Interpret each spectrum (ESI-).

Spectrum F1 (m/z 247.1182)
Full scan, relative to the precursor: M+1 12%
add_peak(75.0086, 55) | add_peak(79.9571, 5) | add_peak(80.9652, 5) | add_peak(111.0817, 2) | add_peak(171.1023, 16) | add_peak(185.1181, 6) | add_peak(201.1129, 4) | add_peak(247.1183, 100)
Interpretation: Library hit: O=C(O)CCCCCCCC(O)C(O)C(=O)O; C11H20O6; [M-H]-. Shorthand FA 11:1;O4. Regioisomers cannot be ruled out by MS2. RT 216 s. Energy setting: 30.
Assigned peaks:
  75.0086 C2H3O3-
  171.1023 C9H15O3- (piece *C(O)CCCCCCCC(=O)O)
  185.1181 C10H17O3-
  201.1129 C10H17O4-
  247.1183 C11H19O6- precursor

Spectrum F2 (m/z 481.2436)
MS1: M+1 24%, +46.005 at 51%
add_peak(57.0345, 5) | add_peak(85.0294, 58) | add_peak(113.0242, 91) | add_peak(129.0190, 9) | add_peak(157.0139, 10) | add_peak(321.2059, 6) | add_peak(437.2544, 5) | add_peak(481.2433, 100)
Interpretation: Composition C25H37O9-; not identified further. RT 218 s. Energy setting: 30.
Assigned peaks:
  57.0345 C3H5O-
  85.0294 C4H5O2-
  113.0242 C5H5O3-
  129.0190 C5H5O4-
  157.0139 C6H5O5-
  321.2059 C19H29O4-
  437.2544 C24H37O7-
  481.2433 C25H37O9- precursor

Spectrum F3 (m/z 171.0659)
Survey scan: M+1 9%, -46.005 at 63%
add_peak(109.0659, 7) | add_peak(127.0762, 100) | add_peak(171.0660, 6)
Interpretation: Composition C8H11O4-; not identified further. Another ion of the same compound would help confirm this. RT 219 s. Energy setting: 30.
Assigned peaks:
  109.0659 C7H9O-
  127.0762 C7H11O2-
  171.0660 C8H11O4- precursor

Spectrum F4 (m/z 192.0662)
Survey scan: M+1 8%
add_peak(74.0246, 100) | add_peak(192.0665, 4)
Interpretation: Ion formula probably C10H10NO3-. RT 219 s. Energy setting: 30.
Candidates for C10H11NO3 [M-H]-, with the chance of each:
  Phenylacetylglycine, O=C(O)CNC(=O)Cc1ccccc1: 14%
  not listed: 86%
Assigned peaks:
  74.0246 C2H4NO2-
  192.0665 C10H10NO3- precursor

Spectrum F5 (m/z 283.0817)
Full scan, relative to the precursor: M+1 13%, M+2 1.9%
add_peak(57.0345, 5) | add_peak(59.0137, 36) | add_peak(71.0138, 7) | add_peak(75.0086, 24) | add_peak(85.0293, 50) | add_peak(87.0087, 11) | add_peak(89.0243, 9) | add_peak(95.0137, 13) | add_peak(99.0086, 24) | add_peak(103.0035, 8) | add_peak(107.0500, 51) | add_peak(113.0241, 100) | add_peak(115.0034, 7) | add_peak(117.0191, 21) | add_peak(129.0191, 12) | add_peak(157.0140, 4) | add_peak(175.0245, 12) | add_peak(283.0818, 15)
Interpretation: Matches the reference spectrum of P-cresol glucuronide. Formula C13H16O7, ion [M-H]-, structure Cc1ccc(OC2OC(C(=O)O)C(O)C(O)C2O)cc1. Isomers are not excluded. RT 219 s. Energy setting: 30.
Assigned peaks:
  57.0345 C3H5O-
  59.0137 C2H3O2-
  71.0138 C3H3O2-
  75.0086 C2H3O3-
  85.0293 C4H5O2-
  87.0087 C3H3O3-
  89.0243 C3H5O3-
  95.0137 C5H3O2-
  99.0086 C4H3O3-
  103.0035 C3H3O4-
  107.0500 C7H7O-
  113.0241 C5H5O3-
  115.0034 C4H3O4-
  117.0191 C4H5O4-
  129.0191 C5H5O4-
  157.0140 C6H5O5-
  175.0245 C6H7O6-
  283.0818 C13H15O7- precursor

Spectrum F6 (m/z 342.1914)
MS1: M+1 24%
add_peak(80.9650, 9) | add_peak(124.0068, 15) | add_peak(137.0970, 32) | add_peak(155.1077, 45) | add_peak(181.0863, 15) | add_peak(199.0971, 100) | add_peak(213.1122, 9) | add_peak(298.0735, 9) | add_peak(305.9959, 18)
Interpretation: [M-H]- of CAR 10:2;O2, C17H29NO6. RT 219 s. Energy setting: 30.
Assigned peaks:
  137.0970 C9H13O-
  155.1077 C9H15O2-
  181.0863 C10H13O3-
  199.0971 C10H15O4-
  213.1122 C11H17O4-

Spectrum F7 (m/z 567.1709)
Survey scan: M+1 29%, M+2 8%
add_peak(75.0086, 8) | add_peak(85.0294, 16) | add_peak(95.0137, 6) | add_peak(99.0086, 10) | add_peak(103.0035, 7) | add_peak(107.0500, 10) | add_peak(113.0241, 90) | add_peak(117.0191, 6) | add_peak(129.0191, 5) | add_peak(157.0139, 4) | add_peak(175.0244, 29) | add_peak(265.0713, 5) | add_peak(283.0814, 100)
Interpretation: Composition C26H31O14-; not identified further. Class: Organooxygen compounds. RT 219 s. Energy setting: 30.
Assigned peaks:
  75.0086 C2H3O3-
  85.0294 C4H5O2-
  95.0137 C5H3O2-
  99.0086 C4H3O3-
  103.0035 C3H3O4-
  107.0500 C7H7O-
  113.0241 C5H5O3-
  117.0191 C4H5O4-
  129.0191 C5H5O4-
  157.0139 C6H5O5-
  175.0244 C6H7O6-
  265.0713 C13H13O6-
  283.0814 C13H15O7-

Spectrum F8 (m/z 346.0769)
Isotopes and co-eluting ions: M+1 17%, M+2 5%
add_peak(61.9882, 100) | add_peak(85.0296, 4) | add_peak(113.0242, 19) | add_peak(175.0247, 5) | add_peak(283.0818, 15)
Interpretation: The ion is best explained as C13H16NO10-. RT 219 s. Energy setting: 30.
Assigned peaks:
  85.0296 C4H5O2-
  113.0242 C5H5O3-
  175.0247 C6H7O6-

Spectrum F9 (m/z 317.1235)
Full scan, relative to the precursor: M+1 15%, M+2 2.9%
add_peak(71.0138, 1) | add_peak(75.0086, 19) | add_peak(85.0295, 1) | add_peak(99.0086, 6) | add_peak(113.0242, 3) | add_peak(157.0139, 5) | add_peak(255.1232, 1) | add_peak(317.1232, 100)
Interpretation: C14H21O8-; most likely C14H22O8 as [M-H]-. No structure assigned. RT 220 s. Energy setting: 30.
Assigned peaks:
  71.0138 C3H3O2-
  75.0086 C2H3O3-
  85.0295 C4H5O2-
  99.0086 C4H3O3-
  113.0242 C5H5O3-
  157.0139 C6H5O5-
  255.1232 C13H19O5-
  317.1232 C14H21O8- precursor

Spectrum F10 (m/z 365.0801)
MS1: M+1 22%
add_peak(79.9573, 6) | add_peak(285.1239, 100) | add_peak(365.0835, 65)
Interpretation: C16H17N2O6S-; most likely C16H18N2O6S as [M-H]-. No structure assigned. RT 220 s. Energy setting: 30.
Assigned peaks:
  285.1239 C16H17N2O3-
  365.0835 C16H17N2O6S- precursor

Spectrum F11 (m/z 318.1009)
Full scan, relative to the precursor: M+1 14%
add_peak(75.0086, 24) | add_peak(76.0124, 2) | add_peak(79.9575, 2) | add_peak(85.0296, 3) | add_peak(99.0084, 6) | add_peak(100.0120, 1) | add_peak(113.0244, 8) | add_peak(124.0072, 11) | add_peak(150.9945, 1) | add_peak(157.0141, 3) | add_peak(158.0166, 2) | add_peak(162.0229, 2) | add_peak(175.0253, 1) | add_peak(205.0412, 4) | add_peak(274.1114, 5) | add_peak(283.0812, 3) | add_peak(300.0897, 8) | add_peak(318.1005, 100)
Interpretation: Best formula C13H21NO6S as [M-H]-; not identified further. RT 220 s. Energy setting: 30.
Assigned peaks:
  75.0086 C2H3O3-
  85.0296 C4H5O2-
  99.0084 C4H3O3-
  113.0244 C5H5O3-
  124.0072 C2H6NO3S-
  157.0141 C6H5O5-
  162.0229 C5H8NO3S-
  175.0253 C6H7O6-
  274.1114 C12H20NO4S-
  300.0897 C13H18NO5S-
  318.1005 C13H20NO6S- precursor

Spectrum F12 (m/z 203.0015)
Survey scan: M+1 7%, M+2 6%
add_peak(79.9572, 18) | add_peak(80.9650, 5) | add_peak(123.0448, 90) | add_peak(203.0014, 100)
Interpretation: C7H7O5S-; most likely C7H8O5S as [M-H]-. No structure assigned. Class: Organic sulfuric acids and derivatives. RT 220 s. Energy setting: 30.
Assigned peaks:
  80.9650 HO3S-
  123.0448 C7H7O2-
  203.0014 C7H7O5S- precursor

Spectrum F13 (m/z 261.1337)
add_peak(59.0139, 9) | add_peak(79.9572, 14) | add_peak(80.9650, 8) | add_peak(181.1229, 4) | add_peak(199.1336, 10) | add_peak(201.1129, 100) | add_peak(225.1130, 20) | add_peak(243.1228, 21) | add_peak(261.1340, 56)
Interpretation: Composition C12H21O6-; not identified further. RT 221 s. Energy setting: 30.
Assigned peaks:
  59.0139 C2H3O2-
  181.1229 C11H17O2-
  199.1336 C11H19O3-
  201.1129 C10H17O4-
  225.1130 C12H17O4-
  243.1228 C12H19O5-
  261.1340 C12H21O6- precursor

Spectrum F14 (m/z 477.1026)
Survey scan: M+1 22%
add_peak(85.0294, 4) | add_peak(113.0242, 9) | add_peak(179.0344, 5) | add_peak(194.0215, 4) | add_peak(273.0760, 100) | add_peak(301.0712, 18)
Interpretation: C22H21O12-; most likely C22H22O12 as [M-H]-. No structure assigned. RT 222 s. Energy setting: 30.
Assigned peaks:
  85.0294 C4H5O2-
  113.0242 C5H5O3-
  179.0344 C9H7O4-
  273.0760 C15H13O5-
  301.0712 C16H13O6-

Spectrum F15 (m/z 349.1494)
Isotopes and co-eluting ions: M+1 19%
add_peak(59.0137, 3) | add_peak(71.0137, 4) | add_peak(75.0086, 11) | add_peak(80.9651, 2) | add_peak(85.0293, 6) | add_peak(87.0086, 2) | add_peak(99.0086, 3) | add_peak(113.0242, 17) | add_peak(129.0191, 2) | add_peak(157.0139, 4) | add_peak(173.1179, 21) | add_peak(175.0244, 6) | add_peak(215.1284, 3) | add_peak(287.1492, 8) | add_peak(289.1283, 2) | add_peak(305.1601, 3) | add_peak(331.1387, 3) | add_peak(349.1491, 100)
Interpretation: Composition C15H25O9-; not identified further. RT 222 s. Energy setting: 30.
Assigned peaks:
  59.0137 C2H3O2-
  71.0137 C3H3O2-
  75.0086 C2H3O3-
  85.0293 C4H5O2-
  87.0086 C3H3O3-
  99.0086 C4H3O3-
  113.0242 C5H5O3-
  129.0191 C5H5O4-
  157.0139 C6H5O5-
  173.1179 C9H17O3-
  175.0244 C6H7O6-
  215.1284 C11H19O4-
  287.1492 C14H23O6-
  289.1283 C13H21O7-
  305.1601 C14H25O7-
  331.1387 C15H23O8-
  349.1491 C15H25O9- precursor

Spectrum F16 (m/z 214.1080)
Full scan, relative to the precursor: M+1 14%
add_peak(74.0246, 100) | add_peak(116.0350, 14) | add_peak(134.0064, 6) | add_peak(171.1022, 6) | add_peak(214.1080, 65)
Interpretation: C10H16NO4-; most likely C10H17NO4 as [M-H]-. No structure assigned. Class: Carboxylic acids and derivatives. RT 222 s. Energy setting: 30.
Assigned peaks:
  74.0246 C2H4NO2-
  116.0350 C4H6NO3-
  171.1022 C9H15O3-
  214.1080 C10H16NO4- precursor

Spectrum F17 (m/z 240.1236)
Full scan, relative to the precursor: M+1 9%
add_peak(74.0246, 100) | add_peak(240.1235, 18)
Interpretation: C12H18NO4-; most likely C12H19NO4 as [M-H]-. No structure assigned. RT 222 s. Energy setting: 30.
Assigned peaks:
  74.0246 C2H4NO2-
  240.1235 C12H18NO4- precursor

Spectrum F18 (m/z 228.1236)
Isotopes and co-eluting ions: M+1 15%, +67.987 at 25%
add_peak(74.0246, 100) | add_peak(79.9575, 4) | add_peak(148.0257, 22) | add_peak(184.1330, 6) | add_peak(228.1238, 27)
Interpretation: C11H18NO4-; most likely C11H19NO4 as [M-H]-. No structure assigned. Class: Carboxylic acids and derivatives. RT 222 s. Energy setting: 30.
Candidates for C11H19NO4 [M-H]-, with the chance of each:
  CCC(=O)CCCCCC(=O)NCC(=O)O (in silico): 12%
  not listed: 88%
Assigned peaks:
  74.0246 C2H4NO2-
  184.1330 C10H18NO2-
  228.1238 C11H18NO4- precursor

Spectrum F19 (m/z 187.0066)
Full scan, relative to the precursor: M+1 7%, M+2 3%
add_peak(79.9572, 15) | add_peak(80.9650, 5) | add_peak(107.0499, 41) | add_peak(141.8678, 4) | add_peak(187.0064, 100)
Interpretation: Composition C7H7O4S-; not identified further. RT 223 s. Energy setting: 30.
Assigned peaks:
  80.9650 HO3S-
  107.0499 C7H7O-
  187.0064 C7H7O4S- precursor

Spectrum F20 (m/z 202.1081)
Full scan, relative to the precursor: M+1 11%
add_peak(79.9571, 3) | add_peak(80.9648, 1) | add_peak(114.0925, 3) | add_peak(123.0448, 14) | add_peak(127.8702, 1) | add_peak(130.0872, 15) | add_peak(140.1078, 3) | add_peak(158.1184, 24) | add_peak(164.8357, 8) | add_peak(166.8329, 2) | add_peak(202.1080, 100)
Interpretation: Composition C9H16NO4-; not identified further. RT 223 s. Energy setting: 30.
Assigned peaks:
  114.0925 C6H12NO-
  123.0448 C7H7O2-
  130.0872 C6H12NO2-
  140.1078 C8H14NO-
  158.1184 C8H16NO2-
  202.1080 C9H16NO4- precursor

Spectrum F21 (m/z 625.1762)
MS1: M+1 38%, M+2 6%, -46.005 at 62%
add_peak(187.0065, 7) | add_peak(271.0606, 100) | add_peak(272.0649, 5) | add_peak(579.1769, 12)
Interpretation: Composition C28H33O16-; not identified further. Class: Flavonoids. Another ion of the same compound would help confirm this. RT 223 s. Energy setting: 30.
Assigned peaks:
  271.0606 C15H11O5-

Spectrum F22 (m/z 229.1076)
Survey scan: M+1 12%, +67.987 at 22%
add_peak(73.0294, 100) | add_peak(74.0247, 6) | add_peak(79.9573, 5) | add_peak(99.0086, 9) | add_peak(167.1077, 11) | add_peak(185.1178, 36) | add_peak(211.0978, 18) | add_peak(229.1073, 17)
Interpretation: C11H17O5-; most likely C11H18O5 as [M-H]-. No structure assigned. RT 224 s. Energy setting: 30.
Assigned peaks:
  73.0294 C3H5O2-
  99.0086 C4H3O3-
  167.1077 C10H15O2-
  185.1178 C10H17O3-
  211.0978 C11H15O4-
  229.1073 C11H17O5- precursor

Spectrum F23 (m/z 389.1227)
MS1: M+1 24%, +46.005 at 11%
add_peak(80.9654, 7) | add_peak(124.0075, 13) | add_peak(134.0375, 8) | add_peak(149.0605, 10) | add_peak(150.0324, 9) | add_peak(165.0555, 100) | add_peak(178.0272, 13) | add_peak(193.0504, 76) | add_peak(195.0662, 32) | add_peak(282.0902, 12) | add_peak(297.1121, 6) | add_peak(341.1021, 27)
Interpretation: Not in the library, but it fragments like 3-methoxy-4-[2-methoxy-4-(1,2,3-trihydroxypropyl)phenoxy]benzoic acid (COc1cc(C(=O)O)ccc1Oc1ccc(C(O)C(O)CO)cc1OC) offset by +26.0157 = +C2H2. Formula C20H22O8, [M-H]-. The formula is firmer than the structure. RT 225 s. Energy setting: 30.
Assigned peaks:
  149.0605 C9H9O2-
  165.0555 C9H9O3-
  178.0272 C9H6O4-•
  193.0504 C10H9O4-
  195.0662 C10H11O4-
  297.1121 C18H17O4-
  341.1021 C19H17O6-

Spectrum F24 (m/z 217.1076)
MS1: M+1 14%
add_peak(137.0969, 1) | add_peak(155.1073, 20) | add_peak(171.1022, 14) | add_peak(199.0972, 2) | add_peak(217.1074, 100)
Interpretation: Composition C10H17O5-; not identified further. RT 225 s. Energy setting: 30.
Assigned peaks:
  137.0969 C9H13O-
  155.1073 C9H15O2-
  171.1022 C9H15O3-
  199.0972 C10H15O4-
  217.1074 C10H17O5- precursor

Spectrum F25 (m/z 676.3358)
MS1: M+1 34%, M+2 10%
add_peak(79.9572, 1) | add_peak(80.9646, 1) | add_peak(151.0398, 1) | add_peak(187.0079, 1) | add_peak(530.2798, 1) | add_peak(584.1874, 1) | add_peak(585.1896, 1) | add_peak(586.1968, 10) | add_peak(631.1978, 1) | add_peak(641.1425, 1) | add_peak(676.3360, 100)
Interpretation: No annotation. RT 226 s. Energy setting: 30.

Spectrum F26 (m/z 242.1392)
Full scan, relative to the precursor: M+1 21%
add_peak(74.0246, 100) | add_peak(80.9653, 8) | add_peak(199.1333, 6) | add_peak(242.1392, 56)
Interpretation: C12H20NO4-; most likely C12H21NO4 as [M-H]-. No structure assigned. Class: Carboxylic acids and derivatives. RT 227 s. Energy setting: 30.
Assigned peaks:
  74.0246 C2H4NO2-
  199.1333 C11H19O3-
  242.1392 C12H20NO4- precursor

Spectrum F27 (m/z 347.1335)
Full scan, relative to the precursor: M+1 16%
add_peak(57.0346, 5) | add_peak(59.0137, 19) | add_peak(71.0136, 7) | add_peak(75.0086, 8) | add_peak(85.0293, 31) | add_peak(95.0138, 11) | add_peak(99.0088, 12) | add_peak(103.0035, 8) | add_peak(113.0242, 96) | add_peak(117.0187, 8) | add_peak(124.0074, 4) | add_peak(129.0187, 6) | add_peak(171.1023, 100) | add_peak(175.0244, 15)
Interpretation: C15H23O9-; most likely C15H24O9 as [M-H]-. No structure assigned. RT 227 s. Energy setting: 30.
Assigned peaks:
  57.0346 C3H5O-
  59.0137 C2H3O2-
  71.0136 C3H3O2-
  75.0086 C2H3O3-
  85.0293 C4H5O2-
  95.0138 C5H3O2-
  99.0088 C4H3O3-
  103.0035 C3H3O4-
  113.0242 C5H5O3-
  117.0187 C4H5O4-
  129.0187 C5H5O4-
  171.1023 C9H15O3-
  175.0244 C6H7O6-

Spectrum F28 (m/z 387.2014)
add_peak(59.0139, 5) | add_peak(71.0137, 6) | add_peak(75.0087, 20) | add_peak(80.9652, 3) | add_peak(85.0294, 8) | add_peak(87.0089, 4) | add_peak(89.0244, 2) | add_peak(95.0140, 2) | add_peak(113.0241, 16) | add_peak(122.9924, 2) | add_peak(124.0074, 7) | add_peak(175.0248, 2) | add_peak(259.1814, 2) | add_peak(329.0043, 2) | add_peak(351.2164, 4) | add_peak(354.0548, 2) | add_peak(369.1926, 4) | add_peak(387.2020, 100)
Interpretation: C19H31O8-; most likely C19H32O8 as [M-H]-. No structure assigned. RT 228 s. Energy setting: 30.
Assigned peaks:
  59.0139 C2H3O2-
  71.0137 C3H3O2-
  75.0087 C2H3O3-
  85.0294 C4H5O2-
  87.0089 C3H3O3-
  89.0244 C3H5O3-
  95.0140 C5H3O2-
  113.0241 C5H5O3-
  122.9924 C2H3O6-
  175.0248 C6H7O6-
  387.2020 C19H31O8- precursor

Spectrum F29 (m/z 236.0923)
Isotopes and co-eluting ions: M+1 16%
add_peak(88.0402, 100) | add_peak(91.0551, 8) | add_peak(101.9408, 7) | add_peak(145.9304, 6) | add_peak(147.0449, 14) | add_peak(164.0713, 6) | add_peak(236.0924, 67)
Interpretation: Neutral formula C12H15NO4 ([M-H]-); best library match N-lactoyl-phenylalanine, SMILES CC(O)C(=O)NC(Cc1ccccc1)C(=O)O. Belongs to Organic acids and derivatives > Carboxylic acids and derivatives. RT 230 s. Energy setting: 30.
Assigned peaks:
  88.0402 C3H6NO2-
  91.0551 C7H7- (piece *Cc1ccccc1)
  147.0449 C9H7O2- (piece *C(Cc1ccccc1)C(=O)O)
  164.0713 C9H10NO2- (piece *NC(Cc1ccccc1)C(=O)O)
  236.0924 C12H14NO4- precursor

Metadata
Source: Mus musculus
Instrument: Thermo Orbitrap Exploris 120
This injection: material: ileal contents; strain: C57BL/6J; dose: 0 mg/kg; time: 8 weeks; treatment: saline control (gavage); extract: 80% methanol-water
Study: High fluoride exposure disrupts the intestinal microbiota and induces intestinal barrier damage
